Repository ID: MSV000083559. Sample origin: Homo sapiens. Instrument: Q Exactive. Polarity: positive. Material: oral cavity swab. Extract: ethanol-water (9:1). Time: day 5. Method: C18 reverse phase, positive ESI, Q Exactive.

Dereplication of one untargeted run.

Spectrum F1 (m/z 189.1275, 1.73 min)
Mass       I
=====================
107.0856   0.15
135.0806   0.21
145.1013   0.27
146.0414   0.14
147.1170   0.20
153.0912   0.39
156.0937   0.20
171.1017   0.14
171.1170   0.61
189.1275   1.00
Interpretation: Ion formula C13H17O+; adduct and structure open. Estimated probability 0.99.
Fragment ions: 189.1275: precursor | 171.1170: C13H15+ | 156.0937: C12H12+• | 147.1170: C11H15+ | 145.1013: C11H13+ | 135.0806: C9H11O+ | 107.0856: C8H11+

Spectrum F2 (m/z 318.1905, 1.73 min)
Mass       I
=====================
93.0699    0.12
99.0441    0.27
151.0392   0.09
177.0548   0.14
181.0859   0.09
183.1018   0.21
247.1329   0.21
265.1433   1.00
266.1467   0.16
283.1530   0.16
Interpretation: Ion C15H28NO6+, likely [M+NH4]+ of C15H24O6; structure open. Estimated probability 0.97.
Fragment ions: 283.1530: C15H23O5+ | 265.1433: C15H21O4+ | 247.1329: C15H19O3+ | 183.1018: C10H15O3+ | 151.0392: C8H7O3+ | 99.0441: C5H7O2+ | 93.0699: C7H9+

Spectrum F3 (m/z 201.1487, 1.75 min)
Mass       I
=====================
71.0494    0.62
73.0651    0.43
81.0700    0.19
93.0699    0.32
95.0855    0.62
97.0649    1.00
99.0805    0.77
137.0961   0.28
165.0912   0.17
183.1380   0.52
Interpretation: Ion formula C11H21O3+; adduct and structure open. Estimated probability 1.00.
Fragment ions: 183.1380: C11H19O2+ | 137.0961: C9H13O+ | 99.0805: C6H11O+ | 97.0649: C6H9O+ | 95.0855: C7H11+ | 93.0699: C7H9+ | 81.0700: C6H9+ | 73.0651: C4H9O+ | 71.0494: C4H7O+

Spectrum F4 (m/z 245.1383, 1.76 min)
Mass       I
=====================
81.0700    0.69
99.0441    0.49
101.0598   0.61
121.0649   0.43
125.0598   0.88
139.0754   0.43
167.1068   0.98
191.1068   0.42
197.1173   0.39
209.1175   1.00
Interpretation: Ion formula probably C12H21O5+. Estimated probability 0.79.
Fragment ions: 209.1175: C12H17O3+ | 197.1173: C11H17O3+ | 191.1068: C12H15O2+ | 167.1068: C10H15O2+ | 139.0754: C8H11O2+ | 125.0598: C7H9O2+ | 121.0649: C8H9O+ | 101.0598: C5H9O2+ | 99.0441: C5H7O2+ | 81.0700: C6H9+

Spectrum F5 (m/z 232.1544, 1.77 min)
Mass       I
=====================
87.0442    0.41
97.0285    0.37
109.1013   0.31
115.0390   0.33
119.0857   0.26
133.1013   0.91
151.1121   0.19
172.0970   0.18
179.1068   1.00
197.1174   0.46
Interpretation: Ion formula C11H22NO4+; adduct and structure open. Estimated probability 1.00.
Fragment ions: 197.1174: C11H17O3+ | 179.1068: C11H15O2+ | 172.0970: C8H14NO3+ | 151.1121: C10H15O+ | 133.1013: C10H13+ | 119.0857: C9H11+ | 115.0390: C5H7O3+ | 109.1013: C8H13+ | 97.0285: C5H5O2+ | 87.0442: C4H7O2+

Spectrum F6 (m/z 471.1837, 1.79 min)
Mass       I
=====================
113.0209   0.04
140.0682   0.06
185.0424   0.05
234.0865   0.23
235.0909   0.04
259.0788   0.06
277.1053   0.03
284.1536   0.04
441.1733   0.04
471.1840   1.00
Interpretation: Ion C20H32NaO11+, likely [M+Na]+ of C20H32O11; structure open. Estimated probability 0.99.
Candidates for C20H32O11 [M+Na]+, with the chance of each: COc1cc(OC(CO)COC2OC(CO)C(O)C(O)C2O)c(OC)cc1CCCO: 0.15 | COc1cc(CCCO)cc(OC)c1OC(CO)COC1OC(CO)C(O)C(O)C1O (in silico): 0.12 | not listed: 0.73
Fragment ions: 471.1840: precursor | 441.1733: C19H30NaO10+ | 277.1053: C13H18NaO5+ | 259.0788: C9H16NaO7+ | 234.0865: C11H15NaO4+• | 185.0424: C6H10NaO5+ | 113.0209: C3H6NaO3+

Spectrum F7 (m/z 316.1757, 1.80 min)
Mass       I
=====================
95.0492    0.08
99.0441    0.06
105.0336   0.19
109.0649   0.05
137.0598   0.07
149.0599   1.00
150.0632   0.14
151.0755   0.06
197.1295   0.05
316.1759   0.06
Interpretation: Ion C15H26NO6+, likely [M+NH4]+ of C15H22O6; structure open. Estimated probability 0.98.
Candidates for C15H22O6 [M+NH4]+, with the chance of each: 2-[2-[2-(2-hydroxyethoxy)ethoxy]ethoxy]ethyl benzoate, O=C(OCCOCCOCCOCCO)c1ccccc1: 0.49 | not listed: 0.51
Fragment ions: 316.1759: precursor | 151.0755: C9H11O2+ | 149.0599: C9H9O2+ | 137.0598: C8H9O2+ | 109.0649: C7H9O+ | 105.0336: C7H5O+ | 99.0441: C5H7O2+ | 95.0492: C6H7O+

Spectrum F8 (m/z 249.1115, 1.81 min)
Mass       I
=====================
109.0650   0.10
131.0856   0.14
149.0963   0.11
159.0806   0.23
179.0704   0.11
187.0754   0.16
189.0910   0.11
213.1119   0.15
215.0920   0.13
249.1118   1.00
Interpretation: Ion formula C14H17O4+; adduct and structure open. Estimated probability 1.00.
Fragment ions: 249.1118: precursor | 189.0910: C12H13O2+ | 187.0754: C12H11O2+ | 179.0704: C10H11O3+ | 159.0806: C11H11O+ | 149.0963: C10H13O+ | 131.0856: C10H11+ | 109.0650: C7H9O+

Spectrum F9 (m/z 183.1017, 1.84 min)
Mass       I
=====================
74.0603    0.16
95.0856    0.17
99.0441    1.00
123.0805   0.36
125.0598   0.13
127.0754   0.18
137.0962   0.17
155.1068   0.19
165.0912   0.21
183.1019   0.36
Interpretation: Ion formula C10H15O3+; adduct and structure open. May be an in-source fragment. Estimated probability 1.00.
Fragment ions: 183.1019: precursor | 165.0912: C10H13O2+ | 155.1068: C9H15O2+ | 137.0962: C9H13O+ | 127.0754: C7H11O2+ | 125.0598: C7H9O2+ | 99.0441: C5H7O2+ | 95.0856: C7H11+

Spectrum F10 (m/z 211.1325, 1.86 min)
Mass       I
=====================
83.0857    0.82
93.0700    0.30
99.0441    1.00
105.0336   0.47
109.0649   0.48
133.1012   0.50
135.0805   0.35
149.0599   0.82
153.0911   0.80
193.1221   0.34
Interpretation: Ion formula C12H19O3+; adduct and structure open. Estimated probability 1.00.
Fragment ions: 193.1221: C12H17O2+ | 153.0911: C9H13O2+ | 149.0599: C9H9O2+ | 135.0805: C9H11O+ | 133.1012: C10H13+ | 109.0649: C7H9O+ | 105.0336: C7H5O+ | 99.0441: C5H7O2+ | 93.0700: C7H9+ | 83.0857: C6H11+

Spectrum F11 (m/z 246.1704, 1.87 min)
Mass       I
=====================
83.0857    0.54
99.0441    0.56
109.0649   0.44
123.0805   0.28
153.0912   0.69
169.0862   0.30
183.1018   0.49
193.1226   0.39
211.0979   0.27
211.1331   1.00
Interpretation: Ion C12H24NO4+, likely [M+NH4]+ of C12H20O4; structure open. Estimated probability 0.99.
Candidates for C12H20O4 [M+NH4]+, with the chance of each: CC(=O)CCC(=O)CCCCCCC(=O)O (in silico): 0.06 | 3-(5,6-dihydroxyheptyl)-4-methyl-2H-furan-5-one, CC1=C(CCCCC(O)C(C)O)COC1=O: 0.04 | not listed: 0.90
Fragment ions: 211.1331: C12H19O3+ | 193.1226: C12H17O2+ | 183.1018: C10H15O3+ | 169.0862: C9H13O3+ | 153.0912: C9H13O2+ | 109.0649: C7H9O+ | 99.0441: C5H7O2+ | 83.0857: C6H11+

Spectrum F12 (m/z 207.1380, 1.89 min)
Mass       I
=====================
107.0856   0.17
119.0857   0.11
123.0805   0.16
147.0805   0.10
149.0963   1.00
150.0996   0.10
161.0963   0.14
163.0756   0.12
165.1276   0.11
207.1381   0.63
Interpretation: Ion formula C13H19O2+; adduct and structure open. Estimated probability 1.00.
Fragment ions: 207.1381: precursor | 165.1276: C11H17O+ | 163.0756: C10H11O2+ | 161.0963: C11H13O+ | 149.0963: C10H13O+ | 147.0805: C10H11O+ | 119.0857: C9H11+ | 107.0856: C8H11+

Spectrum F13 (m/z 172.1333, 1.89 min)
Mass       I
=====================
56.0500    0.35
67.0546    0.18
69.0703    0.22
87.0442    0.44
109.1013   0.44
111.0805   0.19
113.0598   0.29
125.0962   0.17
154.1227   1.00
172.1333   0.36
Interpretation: Ion C9H18NO2+, likely [M+H]+ of C9H17NO2; structure open. Estimated probability 0.74.
Fragment ions: 172.1333: precursor | 154.1227: C9H16NO+ | 125.0962: C8H13O+ | 113.0598: C6H9O2+ | 111.0805: C7H11O+ | 109.1013: C8H13+ | 87.0442: C4H7O2+ | 69.0703: C5H9+ | 67.0546: C5H7+ | 56.0500: C3H6N+

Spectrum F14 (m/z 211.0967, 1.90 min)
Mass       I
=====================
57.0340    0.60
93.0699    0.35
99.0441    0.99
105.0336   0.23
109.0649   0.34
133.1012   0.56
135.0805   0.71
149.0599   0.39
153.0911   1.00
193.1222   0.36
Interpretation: Ion formula C11H15O4+; adduct and structure open. Estimated probability 1.00.
Fragment ions: 153.0911: C9H13O2+ | 149.0599: C9H9O2+ | 135.0805: C9H11O+ | 133.1012: C10H13+ | 109.0649: C7H9O+ | 105.0336: C7H5O+ | 99.0441: C5H7O2+ | 93.0699: C7H9+ | 57.0340: C3H5O+

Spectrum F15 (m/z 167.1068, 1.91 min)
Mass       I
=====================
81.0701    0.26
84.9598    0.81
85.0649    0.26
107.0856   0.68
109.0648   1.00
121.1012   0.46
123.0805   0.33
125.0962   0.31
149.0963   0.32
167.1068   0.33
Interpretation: Ion formula C10H15O2+; adduct and structure open. Estimated probability 1.00.
Fragment ions: 167.1068: precursor | 149.0963: C10H13O+ | 125.0962: C8H13O+ | 121.1012: C9H13+ | 109.0648: C7H9O+ | 107.0856: C8H11+ | 85.0649: C5H9O+ | 81.0701: C6H9+

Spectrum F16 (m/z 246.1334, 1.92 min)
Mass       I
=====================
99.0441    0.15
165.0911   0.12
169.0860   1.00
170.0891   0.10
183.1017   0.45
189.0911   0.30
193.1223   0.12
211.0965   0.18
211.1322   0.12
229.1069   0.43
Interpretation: Ion C11H20NO5+, likely [M+NH4]+ of C11H16O5; structure open. Estimated probability 0.98.
Fragment ions: 229.1069: C11H17O5+ | 211.0965: C11H15O4+ | 183.1017: C10H15O3+ | 169.0860: C9H13O3+ | 165.0911: C10H13O2+ | 99.0441: C5H7O2+

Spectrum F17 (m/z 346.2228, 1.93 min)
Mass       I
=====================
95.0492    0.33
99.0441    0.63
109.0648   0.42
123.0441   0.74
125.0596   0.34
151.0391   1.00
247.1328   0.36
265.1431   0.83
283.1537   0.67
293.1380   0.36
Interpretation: Ion C17H32NO6+, likely [M+NH4]+ of C17H28O6; structure open. Estimated probability 0.93.
Fragment ions: 283.1537: C15H23O5+ | 265.1431: C15H21O4+ | 247.1328: C15H19O3+ | 151.0391: C8H7O3+ | 125.0596: C7H9O2+ | 123.0441: C7H7O2+ | 109.0648: C7H9O+ | 99.0441: C5H7O2+ | 95.0492: C6H7O+

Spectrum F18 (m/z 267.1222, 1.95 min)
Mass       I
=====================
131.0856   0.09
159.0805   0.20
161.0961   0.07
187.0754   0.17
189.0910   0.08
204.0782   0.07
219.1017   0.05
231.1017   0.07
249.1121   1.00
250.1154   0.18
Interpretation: Ion C14H19O5+, likely [M+H]+ of C14H18O5; structure open. Estimated probability 0.95.
Fragment ions: 249.1121: C14H17O4+ | 231.1017: C14H15O3+ | 219.1017: C13H15O3+ | 189.0910: C12H13O2+ | 187.0754: C12H11O2+ | 161.0961: C11H13O+ | 159.0805: C11H11O+ | 131.0856: C10H11+

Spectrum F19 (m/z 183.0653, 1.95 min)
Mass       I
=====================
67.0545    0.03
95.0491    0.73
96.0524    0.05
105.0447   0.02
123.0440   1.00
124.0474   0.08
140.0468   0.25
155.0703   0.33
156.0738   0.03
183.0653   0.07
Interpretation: Ion C9H11O4+, likely [M+H]+ of C9H10O4; structure open. Estimated probability 0.97.
Candidates for C9H10O4 [M+H]+, with the chance of each: Syringaldehyde, COc1cc(C=O)cc(OC)c1O: 0.29 | 5-hydroxy-2,4-dimethoxybenzaldehyde, COc1cc(OC)c(C=O)cc1O: 0.03 | 4-hydroxy-2,5-dimethoxybenzaldehyde, COc1cc(C=O)c(OC)cc1O: 0.03 | not listed: 0.65
Fragment ions: 183.0653: precursor | 155.0703: C8H11O3+ | 140.0468: C7H8O3+• | 123.0440: C7H7O2+ | 95.0491: C6H7O+

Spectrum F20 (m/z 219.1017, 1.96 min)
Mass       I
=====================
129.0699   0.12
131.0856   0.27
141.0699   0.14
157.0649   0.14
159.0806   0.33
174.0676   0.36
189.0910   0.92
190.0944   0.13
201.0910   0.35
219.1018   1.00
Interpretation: Ion formula C13H15O3+; adduct and structure open. Estimated probability 1.00.
Fragment ions: 219.1018: precursor | 201.0910: C13H13O2+ | 189.0910: C12H13O2+ | 174.0676: C11H10O2+• | 159.0806: C11H11O+ | 157.0649: C11H9O+ | 141.0699: C11H9+ | 131.0856: C10H11+ | 129.0699: C10H9+

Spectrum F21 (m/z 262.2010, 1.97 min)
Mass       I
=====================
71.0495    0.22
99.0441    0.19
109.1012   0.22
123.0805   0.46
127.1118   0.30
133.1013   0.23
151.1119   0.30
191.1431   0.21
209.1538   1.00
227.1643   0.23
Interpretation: Ion C13H28NO4+, likely [M+NH4]+ of C13H24O4; structure open. Estimated probability 0.90.
Fragment ions: 227.1643: C13H23O3+ | 209.1538: C13H21O2+ | 191.1431: C13H19O+ | 151.1119: C10H15O+ | 133.1013: C10H13+ | 127.1118: C8H15O+ | 109.1012: C8H13+ | 99.0441: C5H7O2+ | 71.0495: C4H7O+

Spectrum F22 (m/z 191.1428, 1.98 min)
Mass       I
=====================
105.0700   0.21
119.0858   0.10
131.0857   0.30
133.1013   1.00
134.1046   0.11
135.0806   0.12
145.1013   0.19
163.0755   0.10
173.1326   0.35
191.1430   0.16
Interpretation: Ion formula C13H19O+; adduct and structure open. Estimated probability 1.00.
Fragment ions: 191.1430: precursor | 173.1326: C13H17+ | 145.1013: C11H13+ | 135.0806: C9H11O+ | 133.1013: C10H13+ | 131.0857: C10H11+ | 119.0858: C9H11+ | 105.0700: C8H9+

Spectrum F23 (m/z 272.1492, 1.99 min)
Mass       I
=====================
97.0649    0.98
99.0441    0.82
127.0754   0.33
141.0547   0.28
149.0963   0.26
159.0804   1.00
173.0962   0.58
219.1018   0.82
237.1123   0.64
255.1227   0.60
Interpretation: Ion C13H22NO5+, likely [M+NH4]+ of C13H18O5; structure open. Estimated probability 0.77.
Fragment ions: 255.1227: C13H19O5+ | 237.1123: C13H17O4+ | 219.1018: C13H15O3+ | 173.0962: C12H13O+ | 159.0804: C11H11O+ | 149.0963: C10H13O+ | 141.0547: C7H9O3+ | 127.0754: C7H11O2+ | 99.0441: C5H7O2+ | 97.0649: C6H9O+

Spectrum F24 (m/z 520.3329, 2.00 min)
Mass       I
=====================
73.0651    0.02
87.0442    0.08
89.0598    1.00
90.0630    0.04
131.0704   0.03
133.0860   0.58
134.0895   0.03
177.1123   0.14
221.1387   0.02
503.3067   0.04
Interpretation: [M+NH4]+ of undecaethylene glycol (C22H46O12); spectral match. C(COCCOCCOCCOCCO)OCCOCCOCCOCCOCCOCCO No standard was run, so an isomer is possible. Class: Organooxygen compounds.
Fragment ions: 503.3067: C22H47O12+ | 221.1387: C10H21O5+ | 177.1123: C8H17O4+ | 133.0860: C6H13O3+ | 131.0704: C6H11O3+ | 89.0598: C4H9O2+ | 87.0442: C4H7O2+ | 73.0651: C4H9O+

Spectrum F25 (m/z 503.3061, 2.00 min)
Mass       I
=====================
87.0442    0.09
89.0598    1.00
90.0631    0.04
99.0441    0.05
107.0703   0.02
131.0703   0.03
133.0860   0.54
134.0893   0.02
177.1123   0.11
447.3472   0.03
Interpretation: Level 2: undecaethylene glycol | C22H46O12 | [M+H]+ | C(COCCOCCOCCOCCOCCO)OCCOCCOCCOCCOCCO. Belongs to Organooxygen compounds.
Fragment ions: 177.1123: C8H17O4+ | 133.0860: C6H13O3+ | 131.0703: C6H11O3+ | 107.0703: C4H11O3+ | 89.0598: C4H9O2+ | 87.0442: C4H7O2+

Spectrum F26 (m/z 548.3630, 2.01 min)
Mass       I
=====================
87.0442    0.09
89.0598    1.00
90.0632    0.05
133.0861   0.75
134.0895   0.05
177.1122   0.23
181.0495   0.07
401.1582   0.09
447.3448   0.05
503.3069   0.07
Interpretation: Ion C24H54NO12+, likely [M+NH4]+ of C24H50O12; structure open. Likely class: Organooxygen compounds. Estimated probability 0.91.
Fragment ions: 503.3069: C22H47O12+ | 181.0495: C9H9O4+ | 177.1122: C8H17O4+ | 133.0861: C6H13O3+ | 89.0598: C4H9O2+ | 87.0442: C4H7O2+

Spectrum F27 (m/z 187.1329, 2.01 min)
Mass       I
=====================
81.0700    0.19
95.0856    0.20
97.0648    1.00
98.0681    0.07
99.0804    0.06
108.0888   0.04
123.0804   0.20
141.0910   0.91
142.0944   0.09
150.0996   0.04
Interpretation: Ion C10H19O3+, likely [M+H]+ of C10H18O3; structure open. Estimated probability 0.96.
Candidates for C10H18O3 [M+H]+, with the chance of each: ethyl 3-(oxan-3-yl)propanoate, CCOC(=O)CCC1CCCOC1: 0.09 | ethyl 2-(2-methyloxan-4-yl)acetate, CCOC(=O)CC1CCOC(C)C1: 0.04 | not listed: 0.87
Fragment ions: 141.0910: C8H13O2+ | 99.0804: C6H11O+ | 97.0648: C6H9O+ | 95.0856: C7H11+ | 81.0700: C6H9+

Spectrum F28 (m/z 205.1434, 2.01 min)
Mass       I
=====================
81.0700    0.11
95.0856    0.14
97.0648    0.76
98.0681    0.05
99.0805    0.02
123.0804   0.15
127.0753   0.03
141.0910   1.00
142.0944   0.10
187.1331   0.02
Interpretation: Ion C10H21O4+, likely [M+H]+ of C10H20O4; structure open. Estimated probability 0.99.
Fragment ions: 141.0910: C8H13O2+ | 97.0648: C6H9O+ | 95.0856: C7H11+ | 81.0700: C6H9+

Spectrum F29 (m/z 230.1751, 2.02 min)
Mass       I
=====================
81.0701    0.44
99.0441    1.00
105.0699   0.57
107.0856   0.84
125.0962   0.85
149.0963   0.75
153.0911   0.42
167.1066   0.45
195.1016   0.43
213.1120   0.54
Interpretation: Ion formula C12H24NO3+; adduct and structure open. Estimated probability 1.00.
Fragment ions: 167.1066: C10H15O2+ | 153.0911: C9H13O2+ | 149.0963: C10H13O+ | 125.0962: C8H13O+ | 107.0856: C8H11+ | 105.0699: C8H9+ | 99.0441: C5H7O2+ | 81.0701: C6H9+

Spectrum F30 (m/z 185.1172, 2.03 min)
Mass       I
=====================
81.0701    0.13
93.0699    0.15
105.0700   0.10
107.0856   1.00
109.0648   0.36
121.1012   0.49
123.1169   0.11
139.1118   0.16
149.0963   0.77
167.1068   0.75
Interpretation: Level 3: related to the [M+H]+ ion of Loliolide, CC1(C)CC(O)CC2(C)OC(=O)C=C12, with -C (-12.0000 Da). Formula C10H16O3, [M+H]+. The link is tentative.
Fragment ions: 167.1068: C10H15O2+ | 149.0963: C10H13O+ | 139.1118: C9H15O+ | 123.1169: C9H15+ | 121.1012: C9H13+ | 109.0648: C7H9O+ | 107.0856: C8H11+ | 105.0700: C8H9+ | 93.0699: C7H9+ | 81.0701: C6H9+

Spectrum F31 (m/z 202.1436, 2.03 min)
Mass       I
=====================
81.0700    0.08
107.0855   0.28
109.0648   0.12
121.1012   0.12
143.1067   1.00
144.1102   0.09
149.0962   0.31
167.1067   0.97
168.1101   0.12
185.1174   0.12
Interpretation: Ion C10H20NO3+, likely [M+NH4]+ of C10H16O3; structure open. Estimated probability 0.99.
Fragment ions: 185.1174: C10H17O3+ | 167.1067: C10H15O2+ | 149.0962: C10H13O+ | 143.1067: C8H15O2+ | 121.1012: C9H13+ | 109.0648: C7H9O+ | 107.0855: C8H11+ | 81.0700: C6H9+

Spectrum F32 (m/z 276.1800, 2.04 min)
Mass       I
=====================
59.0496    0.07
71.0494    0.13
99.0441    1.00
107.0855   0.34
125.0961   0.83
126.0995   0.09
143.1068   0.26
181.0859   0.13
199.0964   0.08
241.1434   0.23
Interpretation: Ion C13H26NO5+, likely [M+NH4]+ of C13H22O5; structure open. Estimated probability 0.98.
Fragment ions: 241.1434: C13H21O4+ | 199.0964: C10H15O4+ | 181.0859: C10H13O3+ | 143.1068: C8H15O2+ | 125.0961: C8H13O+ | 107.0855: C8H11+ | 99.0441: C5H7O2+ | 71.0494: C4H7O+ | 59.0496: C3H7O+

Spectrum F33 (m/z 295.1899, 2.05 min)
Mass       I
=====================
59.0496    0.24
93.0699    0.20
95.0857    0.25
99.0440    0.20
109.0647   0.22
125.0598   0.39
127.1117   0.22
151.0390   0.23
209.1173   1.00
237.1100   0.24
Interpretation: Ion formula probably C17H27O4+. Estimated probability 0.59.
Fragment ions: 209.1173: C12H17O3+ | 151.0390: C8H7O3+ | 127.1117: C8H15O+ | 125.0598: C7H9O2+ | 109.0647: C7H9O+ | 99.0440: C5H7O2+ | 95.0857: C7H11+ | 93.0699: C7H9+ | 59.0496: C3H7O+

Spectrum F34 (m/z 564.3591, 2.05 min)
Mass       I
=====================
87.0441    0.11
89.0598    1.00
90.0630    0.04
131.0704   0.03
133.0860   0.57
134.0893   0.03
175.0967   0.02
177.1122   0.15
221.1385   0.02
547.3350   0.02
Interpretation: Level 2: dodecaethylene glycol | C24H50O13 | [M+NH4]+ | OCCOCCOCCOCCOCCOCCOCCOCCOCCOCCOCCOCCO. (Organooxygen compounds).
Fragment ions: 547.3350: C24H51O13+ | 221.1385: C10H21O5+ | 177.1122: C8H17O4+ | 175.0967: C8H15O4+ | 133.0860: C6H13O3+ | 131.0704: C6H11O3+ | 89.0598: C4H9O2+ | 87.0441: C4H7O2+

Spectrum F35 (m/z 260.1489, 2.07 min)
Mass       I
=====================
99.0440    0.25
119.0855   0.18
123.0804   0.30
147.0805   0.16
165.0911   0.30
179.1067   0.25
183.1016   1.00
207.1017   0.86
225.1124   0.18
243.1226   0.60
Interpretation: Ion C12H22NO5+, likely [M+NH4]+ of C12H18O5; structure open. Estimated probability 0.97.
Candidates for C12H18O5 [M+NH4]+, with the chance of each: O=C(O)CC1CCC2OC3CC2(CCC3O)O1: 0.09 | 8-hydroxy-2,7-dimethyldeca-2,4-dienedioic acid, CC(=CC=CCC(C)C(O)CC(=O)O)C(=O)O: 0.04 | not listed: 0.87
Fragment ions: 243.1226: C12H19O5+ | 225.1124: C12H17O4+ | 207.1017: C12H15O3+ | 183.1016: C10H15O3+ | 179.1067: C11H15O2+ | 165.0911: C10H13O2+ | 147.0805: C10H11O+ | 119.0855: C9H11+ | 99.0440: C5H7O2+

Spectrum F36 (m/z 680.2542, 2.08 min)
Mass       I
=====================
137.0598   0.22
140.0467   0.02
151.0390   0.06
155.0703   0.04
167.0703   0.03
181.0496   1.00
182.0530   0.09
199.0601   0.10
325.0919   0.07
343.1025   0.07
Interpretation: Ion C32H42NO15+, likely [M+NH4]+ of C32H38O15; structure open. Estimated probability 0.98.
Fragment ions: 343.1025: C15H19O9+ | 325.0919: C15H17O8+ | 199.0601: C9H11O5+ | 181.0496: C9H9O4+ | 155.0703: C8H11O3+ | 151.0390: C8H7O3+ | 137.0598: C8H9O2+

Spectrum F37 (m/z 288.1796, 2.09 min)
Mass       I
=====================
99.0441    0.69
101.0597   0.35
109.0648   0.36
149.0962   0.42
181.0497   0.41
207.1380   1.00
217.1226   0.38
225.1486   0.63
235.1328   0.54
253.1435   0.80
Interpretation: Ion C14H26NO5+, likely [M+NH4]+ of C14H22O5; structure open. Estimated probability 0.99.
Fragment ions: 253.1435: C14H21O4+ | 235.1328: C14H19O3+ | 225.1486: C13H21O3+ | 217.1226: C14H17O2+ | 207.1380: C13H19O2+ | 149.0962: C10H13O+ | 109.0648: C7H9O+ | 101.0597: C5H9O2+ | 99.0441: C5H7O2+

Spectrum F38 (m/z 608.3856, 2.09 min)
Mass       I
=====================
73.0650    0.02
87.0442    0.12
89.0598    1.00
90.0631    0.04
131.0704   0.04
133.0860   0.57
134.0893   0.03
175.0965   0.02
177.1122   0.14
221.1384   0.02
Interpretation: Tentative: HO-PEG13-OH (C26H54O14, [M+NH4]+), OCCOCCOCCOCCOCCOCCOCCOCCOCCOCCOCCOCCOCCO, or a close isomer.
Fragment ions: 221.1384: C10H21O5+ | 177.1122: C8H17O4+ | 133.0860: C6H13O3+ | 89.0598: C4H9O2+ | 87.0442: C4H7O2+ | 73.0650: C4H9O+
